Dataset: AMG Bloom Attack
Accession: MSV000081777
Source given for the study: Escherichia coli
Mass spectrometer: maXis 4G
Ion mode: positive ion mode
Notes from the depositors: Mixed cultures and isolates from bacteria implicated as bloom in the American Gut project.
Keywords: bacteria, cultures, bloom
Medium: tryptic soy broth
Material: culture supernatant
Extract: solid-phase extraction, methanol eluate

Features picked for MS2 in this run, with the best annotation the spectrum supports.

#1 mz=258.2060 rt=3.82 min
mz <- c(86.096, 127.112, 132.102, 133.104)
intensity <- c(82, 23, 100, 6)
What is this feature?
Likely formula C14H27NO3 ([M+H]+, ion C14H28NO3+). (p = 0.98).
Peaks:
  132.102 C6H14NO2+
  127.112 C8H15O+
  86.096 C5H12N+
Ranked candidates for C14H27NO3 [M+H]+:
  Leu-C8:0, CCCCCCCC(=O)NC(CC(C)C)C(=O)O 0.14
  3-methyl-2-(octanoylamino)pentanoic acid, CCCCCCCC(=O)NC(C(=O)O)C(C)CC (in silico) 0.06
  not listed 0.80

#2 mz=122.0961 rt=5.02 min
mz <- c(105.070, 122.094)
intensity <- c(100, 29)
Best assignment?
The ion is C8H12N+. Likely class: Benzene and substituted derivatives. (p = 1.00).
Peaks:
  105.070 C8H9+ (loss of NH3)

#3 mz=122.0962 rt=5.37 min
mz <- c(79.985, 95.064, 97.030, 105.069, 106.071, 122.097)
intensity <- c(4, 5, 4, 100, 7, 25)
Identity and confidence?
The ion is C8H12N+. (p = 1.00).
Peaks:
  122.097 precursor
  105.069 C8H9+ (loss of NH3)

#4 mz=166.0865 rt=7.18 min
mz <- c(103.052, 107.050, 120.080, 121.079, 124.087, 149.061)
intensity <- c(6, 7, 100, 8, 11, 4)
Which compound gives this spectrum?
Neutral formula C9H11NO2 ([M+H]+); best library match Phenylalanine, SMILES NC(Cc1ccccc1)C(=O)O. Stereochemistry is not determined.
Peaks:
  120.080 C8H10N+ (loss of CH2O2)
  107.050 C7H7O+ (loss of C2H5NO)
  103.052 C8H7+ (loss of CH5NO2)

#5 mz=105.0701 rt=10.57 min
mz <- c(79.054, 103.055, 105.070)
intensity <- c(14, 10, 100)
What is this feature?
The ion is C8H9+. (p = 1.00).
Peaks:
  105.070 precursor
  79.054 C6H7+ (loss of C2H2)
Ranked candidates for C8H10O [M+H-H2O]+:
  1-Phenylethanol, CC(O)c1ccccc1 0.25
  1-ethenylcyclohexa-2,4-dien-1-ol, C=CC1(O)C=CC=CC1 0.04
  not listed 0.71
